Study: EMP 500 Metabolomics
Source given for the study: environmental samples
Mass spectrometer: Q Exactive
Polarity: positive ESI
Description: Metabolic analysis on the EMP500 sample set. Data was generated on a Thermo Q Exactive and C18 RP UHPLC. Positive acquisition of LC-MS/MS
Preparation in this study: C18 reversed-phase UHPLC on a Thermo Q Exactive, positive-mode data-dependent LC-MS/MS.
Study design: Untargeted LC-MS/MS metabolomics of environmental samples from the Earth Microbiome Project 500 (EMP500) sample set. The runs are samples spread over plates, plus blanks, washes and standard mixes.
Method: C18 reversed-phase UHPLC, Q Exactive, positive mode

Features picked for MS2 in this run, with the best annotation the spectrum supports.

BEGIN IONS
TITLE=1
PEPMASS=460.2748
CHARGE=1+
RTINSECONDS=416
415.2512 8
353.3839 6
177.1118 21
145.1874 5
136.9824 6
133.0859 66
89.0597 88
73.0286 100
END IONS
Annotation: Ion C19H42NO11+, likely [M+NH4]+ of C19H38O11; structure open.
Chance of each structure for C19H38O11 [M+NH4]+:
- O=COCCOCCOCCOCCOCCOCCOCCOCCOCCO (in silico): 21%
- none of these: 79%
Assigned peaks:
- m/z 177.1118 C8H17O4+
- m/z 133.0859 C6H13O3+
- m/z 89.0597 C4H9O2+
- m/z 73.0286 C3H5O2+

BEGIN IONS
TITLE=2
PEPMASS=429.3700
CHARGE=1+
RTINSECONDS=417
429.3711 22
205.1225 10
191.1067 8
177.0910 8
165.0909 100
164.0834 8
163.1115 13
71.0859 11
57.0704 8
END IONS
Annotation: Ion formula C29H49O2+; adduct and structure open.
Chance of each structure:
- Cc1c(C)c2c(c(C)c1O)C=CC(C)(CCCC(C)CCCC(C)CCCC(C)C)O2 as [M+H]+: 12%
- Tocopherylquinone, CC1=C(C)C(=O)C(CCC(C)(O)CCCC(C)CCCC(C)CCCC(C)C)=C(C)C1=O as [M+H-H2O]+: 9%
- Cc1c(C)c2c(c(C)c1O)CCC(C)(CCCC(C)CCCC(C)CCCC(C)(C)O)O2 as [M+H-H2O]+: 4%
- 13-hydroxy-alpha-tocopherol, Cc1c(C)c2c(c(C)c1O)CCC(C)(CCCC(C)CCCC(C)CCCC(C)CO)O2 as [M+H-H2O]+: 3%
- none of these: 72%
Assigned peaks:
- m/z 429.3711 C29H49O2+ precursor
- m/z 205.1225 C13H17O2+
- m/z 191.1067 C12H15O2+
- m/z 177.0910 C11H13O2+
- m/z 165.0909 C10H13O2+
- m/z 163.1115 C11H15O+
- m/z 71.0859 C5H11+
- m/z 57.0704 C4H9+

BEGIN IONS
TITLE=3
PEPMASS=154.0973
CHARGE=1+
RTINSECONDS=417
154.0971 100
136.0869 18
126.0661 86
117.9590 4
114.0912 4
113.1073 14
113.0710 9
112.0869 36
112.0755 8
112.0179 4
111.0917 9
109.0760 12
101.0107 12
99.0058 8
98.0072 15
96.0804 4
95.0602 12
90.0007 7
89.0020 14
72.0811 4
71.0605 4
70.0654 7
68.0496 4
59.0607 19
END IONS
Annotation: Ion C7H12N3O+, likely [M+H]+ of C7H11N3O; structure open.
Chance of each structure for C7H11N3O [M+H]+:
- N-Acetylhistamine, CC(=O)NCCc1c[nH]cn1: 34%
- none of these: 66%
Assigned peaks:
- m/z 154.0971 C7H12N3O+ precursor
- m/z 136.0869 C7H10N3+ (H2O lost)
- m/z 126.0661 C5H8N3O+ (C2H4 lost)
- m/z 114.0912 C6H12NO+ (CN2 lost)
- m/z 113.0710 C5H9N2O+ (C2H3N lost)
- m/z 112.0869 C5H10N3+ (C2H2O lost)
- m/z 112.0755 C6H10NO+ (CH2N2 lost)
- m/z 111.0917 C6H11N2+ (HNCO lost)
- m/z 109.0760 C6H9N2+ (CH3NO lost)
- m/z 96.0804 C6H10N+ (CH2N2O lost)
- m/z 95.0602 C5H7N2+ (C2H5NO lost)
- m/z 72.0811 C4H10N+ (C3H2N2O lost)
- m/z 71.0605 C3H7N2+ (C4H5NO lost)
- m/z 70.0654 C4H8N+ (C3H4N2O lost)
- m/z 68.0496 C4H6N+ (C3H6N2O lost)
- m/z 59.0607 C2H7N2+ (C5H5NO lost)

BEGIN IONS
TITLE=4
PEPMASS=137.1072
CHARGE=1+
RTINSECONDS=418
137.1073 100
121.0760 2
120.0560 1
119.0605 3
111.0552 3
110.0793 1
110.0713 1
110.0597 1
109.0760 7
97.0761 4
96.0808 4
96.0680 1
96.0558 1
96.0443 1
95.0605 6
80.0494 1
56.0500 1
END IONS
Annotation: Ion formula C8H13N2+; adduct and structure open.
Assigned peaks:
- m/z 137.1073 C8H13N2+ precursor
- m/z 121.0760 C7H9N2+ (CH4 lost)
- m/z 109.0760 C6H9N2+ (C2H4 lost)
- m/z 97.0761 C5H9N2+ (C3H4 lost)
- m/z 96.0808 C6H10N+ (C2H3N lost)
- m/z 95.0605 C5H7N2+ (C3H6 lost)
- m/z 80.0494 C5H6N+ (C3H7N lost)
- m/z 56.0500 C3H6N+ (C5H7N lost)

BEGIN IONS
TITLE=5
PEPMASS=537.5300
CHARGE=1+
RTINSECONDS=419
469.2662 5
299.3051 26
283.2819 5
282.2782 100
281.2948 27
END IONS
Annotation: No annotation.

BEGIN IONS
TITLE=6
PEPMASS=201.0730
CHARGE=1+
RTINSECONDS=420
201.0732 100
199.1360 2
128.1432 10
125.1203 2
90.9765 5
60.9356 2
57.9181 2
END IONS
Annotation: Unknown.

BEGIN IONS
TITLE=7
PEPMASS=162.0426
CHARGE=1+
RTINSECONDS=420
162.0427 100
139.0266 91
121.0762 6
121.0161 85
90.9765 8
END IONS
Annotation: No annotation.

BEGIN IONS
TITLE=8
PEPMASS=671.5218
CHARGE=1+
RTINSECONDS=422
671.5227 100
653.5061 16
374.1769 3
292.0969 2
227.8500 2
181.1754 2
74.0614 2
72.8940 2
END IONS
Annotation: No confident match or formula.

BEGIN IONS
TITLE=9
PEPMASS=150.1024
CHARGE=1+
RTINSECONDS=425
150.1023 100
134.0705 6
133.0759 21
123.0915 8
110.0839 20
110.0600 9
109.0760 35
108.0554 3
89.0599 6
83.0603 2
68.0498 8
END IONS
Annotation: Ion formula C8H12N3+; adduct and structure open.
Assigned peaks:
- m/z 150.1023 C8H12N3+ precursor
- m/z 134.0705 C7H8N3+ (CH4 lost)
- m/z 133.0759 C8H9N2+ (NH3 lost)
- m/z 123.0915 C7H11N2+ (HCN lost)
- m/z 109.0760 C6H9N2+ (C2H3N lost)
- m/z 108.0554 C5H6N3+ (C3H6 lost)
- m/z 83.0603 C4H7N2+ (C4H5N lost)
- m/z 68.0498 C4H6N+ (C4H6N2 lost)

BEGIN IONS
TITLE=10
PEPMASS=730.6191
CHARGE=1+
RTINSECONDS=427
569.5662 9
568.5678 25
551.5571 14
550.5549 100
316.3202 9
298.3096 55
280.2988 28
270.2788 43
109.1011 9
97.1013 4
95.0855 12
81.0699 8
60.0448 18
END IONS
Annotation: Ion C42H84NO8+, likely [M+H]+ of C42H83NO8; structure open.
Assigned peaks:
- m/z 569.5662 C40H73O+
- m/z 568.5678 C36H74NO3+
- m/z 550.5549 C36H72NO2+
- m/z 316.3202 C19H42NO2+
- m/z 298.3096 C19H40NO+
- m/z 280.2988 C19H38N+
- m/z 270.2788 C17H36NO+
- m/z 109.1011 C8H13+
- m/z 97.1013 C7H13+
- m/z 95.0855 C7H11+
- m/z 81.0699 C6H9+
- m/z 60.0448 C2H6NO+

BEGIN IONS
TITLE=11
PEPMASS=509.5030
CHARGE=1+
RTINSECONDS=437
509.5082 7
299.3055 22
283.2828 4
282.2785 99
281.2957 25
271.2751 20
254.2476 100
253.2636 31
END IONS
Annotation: Ion C32H65N2O2+, likely [M+H]+ of C32H64N2O2; structure open.
Chance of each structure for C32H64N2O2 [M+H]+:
- N-[2-(tetradecanoylamino)ethyl]hexadecanamide, CCCCCCCCCCCCCCCC(=O)NCCNC(=O)CCCCCCCCCCCCC: 50%
- none of these: 50%
Assigned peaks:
- m/z 509.5082 C32H65N2O2+ precursor
- m/z 299.3055 C18H39N2O+
- m/z 282.2785 C18H36NO+
- m/z 281.2957 C18H37N2+
- m/z 271.2751 C16H35N2O+
- m/z 254.2476 C16H32NO+
- m/z 253.2636 C16H33N2+

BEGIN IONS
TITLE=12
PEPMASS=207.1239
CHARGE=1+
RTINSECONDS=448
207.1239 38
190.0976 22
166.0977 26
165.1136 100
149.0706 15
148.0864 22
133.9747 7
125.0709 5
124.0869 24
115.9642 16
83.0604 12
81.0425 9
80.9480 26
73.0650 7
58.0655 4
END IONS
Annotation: Ion formula C10H15N4O+; adduct and structure open.
Assigned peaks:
- m/z 207.1239 C10H15N4O+ precursor
- m/z 190.0976 C10H12N3O+ (NH3 lost)
- m/z 166.0977 C8H12N3O+ (C2H3N lost)
- m/z 165.1136 C8H13N4+ (C2H2O lost)
- m/z 149.0706 C8H9N2O+ (C2H6N2 lost)
- m/z 148.0864 C8H10N3+ (C2H5NO lost)
- m/z 125.0709 C6H9N2O+ (C4H6N2 lost)
- m/z 124.0869 C6H10N3+ (C4H5NO lost)
- m/z 83.0604 C4H7N2+
- m/z 73.0650 C4H9O+
- m/z 58.0655 C3H8N+

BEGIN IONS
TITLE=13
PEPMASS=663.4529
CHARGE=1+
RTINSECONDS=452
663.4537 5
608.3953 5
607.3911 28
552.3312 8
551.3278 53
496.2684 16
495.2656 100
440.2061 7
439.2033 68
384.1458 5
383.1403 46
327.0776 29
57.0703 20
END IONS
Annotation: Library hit: Tris(2,4-di-tert-butylphenyl)phosphate; C42H63O4P; [M+H]+; CC(C)(C)c1ccc(OP(=O)(Oc2ccc(C(C)(C)C)cc2C(C)(C)C)Oc2ccc(C(C)(C)C)cc2C(C)(C)C)c(C(C)(C)C)c1.
Assigned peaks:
- m/z 663.4537 C42H64O4P+ precursor
- m/z 607.3911 C38H56O4P+ (C4H8 lost)
- m/z 551.3278 C34H48O4P+
- m/z 495.2656 C30H40O4P+
- m/z 439.2033 C26H32O4P+
- m/z 383.1403 C22H24O4P+
- m/z 327.0776 C18H16O4P+

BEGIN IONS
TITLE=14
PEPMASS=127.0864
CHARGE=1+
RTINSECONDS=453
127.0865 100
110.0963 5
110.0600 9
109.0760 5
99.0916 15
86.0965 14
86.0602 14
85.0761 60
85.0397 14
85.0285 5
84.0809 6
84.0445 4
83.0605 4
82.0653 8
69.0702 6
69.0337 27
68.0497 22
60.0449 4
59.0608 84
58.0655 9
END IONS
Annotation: Ion C6H11N2O+, likely [M+H]+ of C6H10N2O; structure open.
Chance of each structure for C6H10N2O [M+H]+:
- 2,4-dimethyl-4,5-dihydro-1H-pyrimidin-6-one, CC1=NC(C)CC(=O)N1: 45%
- 2-methyl-1,4,5,6-tetrahydro-1,3-diazepin-7-one, CC1=NCCCC(=O)N1: 6%
- none of these: 49%
Assigned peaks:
- m/z 127.0865 C6H11N2O+ precursor
- m/z 110.0600 C6H8NO+ (NH3 lost)
- m/z 109.0760 C6H9N2+ (H2O lost)
- m/z 99.0916 C5H11N2+ (CO lost)
- m/z 86.0602 C4H8NO+ (C2H3N lost)
- m/z 85.0761 C4H9N2+ (C2H2O lost)
- m/z 85.0397 C3H5N2O+ (C3H6 lost)
- m/z 84.0809 C5H10N+ (HNCO lost)
- m/z 84.0445 C4H6NO+ (C2H5N lost)
- m/z 83.0605 C4H7N2+ (C2H4O lost)
- m/z 82.0653 C5H8N+ (CH3NO lost)
- m/z 69.0702 C5H9+ (CH2N2O lost)
- m/z 69.0337 C4H5O+ (C2H6N2 lost)
- m/z 68.0497 C4H6N+ (C2H5NO lost)
- m/z 60.0449 C2H6NO+ (C4H5N lost)
- m/z 59.0608 C2H7N2+ (C4H4O lost)
- m/z 58.0655 C3H8N+ (C3H3NO lost)

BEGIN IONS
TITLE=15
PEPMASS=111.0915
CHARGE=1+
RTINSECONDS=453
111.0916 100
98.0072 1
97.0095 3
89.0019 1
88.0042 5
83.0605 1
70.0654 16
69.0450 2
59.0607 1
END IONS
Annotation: Ion formula C6H11N2+; adduct and structure open.
Assigned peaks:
- m/z 111.0916 C6H11N2+ precursor
- m/z 83.0605 C4H7N2+ (C2H4 lost)
- m/z 70.0654 C4H8N+ (C2H3N lost)
- m/z 69.0450 C3H5N2+ (C3H6 lost)
- m/z 59.0607 C2H7N2+ (C4H4 lost)

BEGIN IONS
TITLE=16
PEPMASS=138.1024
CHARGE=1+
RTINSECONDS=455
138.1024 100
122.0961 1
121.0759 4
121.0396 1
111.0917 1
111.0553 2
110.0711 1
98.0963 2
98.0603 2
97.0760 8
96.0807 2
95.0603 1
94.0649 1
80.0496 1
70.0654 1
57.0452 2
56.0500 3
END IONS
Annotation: Ion formula C7H12N3+; adduct and structure open.
Assigned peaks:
- m/z 138.1024 C7H12N3+ precursor
- m/z 121.0759 C7H9N2+ (NH3 lost)
- m/z 111.0917 C6H11N2+ (HCN lost)
- m/z 110.0711 C5H8N3+ (C2H4 lost)
- m/z 98.0963 C6H12N+ (CN2 lost)
- m/z 97.0760 C5H9N2+ (C2H3N lost)
- m/z 96.0807 C6H10N+ (CH2N2 lost)
- m/z 95.0603 C5H7N2+ (C2H5N lost)
- m/z 94.0649 C6H8N+ (CH4N2 lost)
- m/z 80.0496 C5H6N+ (C2H6N2 lost)
- m/z 70.0654 C4H8N+ (C3H4N2 lost)
- m/z 57.0452 C2H5N2+ (C5H7N lost)
- m/z 56.0500 C3H6N+ (C4H6N2 lost)

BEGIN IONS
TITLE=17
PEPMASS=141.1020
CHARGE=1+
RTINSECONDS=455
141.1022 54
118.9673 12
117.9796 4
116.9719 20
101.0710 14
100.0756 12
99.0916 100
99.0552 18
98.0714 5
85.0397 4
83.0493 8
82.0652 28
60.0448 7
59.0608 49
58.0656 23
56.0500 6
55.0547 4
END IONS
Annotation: Ion formula C7H13N2O+; adduct and structure open.
Assigned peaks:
- m/z 141.1022 C7H13N2O+ precursor
- m/z 101.0710 C4H9N2O+ (C3H4 lost)
- m/z 100.0756 C5H10NO+ (C2H3N lost)
- m/z 99.0916 C5H11N2+ (C2H2O lost)
- m/z 99.0552 C4H7N2O+ (C3H6 lost)
- m/z 85.0397 C3H5N2O+ (C4H8 lost)
- m/z 83.0493 C5H7O+ (C2H6N2 lost)
- m/z 82.0652 C5H8N+ (C2H5NO lost)
- m/z 60.0448 C2H6NO+ (C5H7N lost)
- m/z 59.0608 C2H7N2+ (C5H6O lost)
- m/z 58.0656 C3H8N+ (C4H5NO lost)
- m/z 56.0500 C3H6N+ (C4H7NO lost)
- m/z 55.0547 C4H7+ (C3H6N2O lost)

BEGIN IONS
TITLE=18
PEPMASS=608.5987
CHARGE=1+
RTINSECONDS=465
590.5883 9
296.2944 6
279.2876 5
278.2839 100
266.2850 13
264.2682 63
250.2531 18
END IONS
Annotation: Level 3: Cer 39:1;O2 | C39H77NO3 | [M+H]+. Only the total of carbons and double bonds is known.
Assigned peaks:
- m/z 590.5883 C39H76NO2+ (H2O lost)
- m/z 296.2944 C19H38NO+
- m/z 278.2839 C19H36N+
- m/z 266.2850 C18H36N+
- m/z 264.2682 C18H34N+
- m/z 250.2531 C17H32N+

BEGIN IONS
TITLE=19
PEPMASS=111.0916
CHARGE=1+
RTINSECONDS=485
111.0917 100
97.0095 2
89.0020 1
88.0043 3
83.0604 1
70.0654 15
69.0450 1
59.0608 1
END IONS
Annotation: Ion formula C6H11N2+; adduct and structure open.
Assigned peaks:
- m/z 111.0917 C6H11N2+ precursor
- m/z 83.0604 C4H7N2+ (C2H4 lost)
- m/z 70.0654 C4H8N+ (C2H3N lost)
- m/z 69.0450 C3H5N2+ (C3H6 lost)
- m/z 59.0608 C2H7N2+ (C4H4 lost)

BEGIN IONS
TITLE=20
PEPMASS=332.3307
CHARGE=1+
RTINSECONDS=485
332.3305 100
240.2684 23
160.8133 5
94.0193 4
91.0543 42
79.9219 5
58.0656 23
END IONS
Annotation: Benzyl-dimethyl-tetradecylammonium, CCCCCCCCCCCCCC[N+](C)(C)Cc1ccccc1 or a close isomer (C23H42N, [M]+).
Chance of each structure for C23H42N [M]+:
- Benzyl-dimethyl-tetradecylammonium, CCCCCCCCCCCCCC[N+](C)(C)Cc1ccccc1: 48%
- none of these: 52%
Assigned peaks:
- m/z 332.3305 C23H42N+ precursor
- m/z 240.2684 C16H34N+ (C7H8 lost)
- m/z 91.0543 C7H7+
- m/z 58.0656 C3H8N+

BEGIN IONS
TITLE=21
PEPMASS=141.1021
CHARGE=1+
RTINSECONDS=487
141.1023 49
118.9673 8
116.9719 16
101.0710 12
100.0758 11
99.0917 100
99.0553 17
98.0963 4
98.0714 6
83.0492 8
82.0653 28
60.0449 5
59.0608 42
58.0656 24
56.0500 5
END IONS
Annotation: Ion formula C7H13N2O+; adduct and structure open.
Assigned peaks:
- m/z 141.1023 C7H13N2O+ precursor
- m/z 101.0710 C4H9N2O+ (C3H4 lost)
- m/z 100.0758 C5H10NO+ (C2H3N lost)
- m/z 99.0917 C5H11N2+ (C2H2O lost)
- m/z 99.0553 C4H7N2O+ (C3H6 lost)
- m/z 98.0963 C6H12N+ (HNCO lost)
- m/z 83.0492 C5H7O+ (C2H6N2 lost)
- m/z 82.0653 C5H8N+ (C2H5NO lost)
- m/z 60.0449 C2H6NO+ (C5H7N lost)
- m/z 59.0608 C2H7N2+ (C5H6O lost)
- m/z 58.0656 C3H8N+ (C4H5NO lost)
- m/z 56.0500 C3H6N+ (C4H7NO lost)

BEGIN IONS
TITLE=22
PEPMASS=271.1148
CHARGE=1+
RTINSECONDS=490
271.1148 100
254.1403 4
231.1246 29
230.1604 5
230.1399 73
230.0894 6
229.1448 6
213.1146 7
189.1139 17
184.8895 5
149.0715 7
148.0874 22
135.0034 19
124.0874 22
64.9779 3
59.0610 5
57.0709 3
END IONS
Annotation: Unassigned.
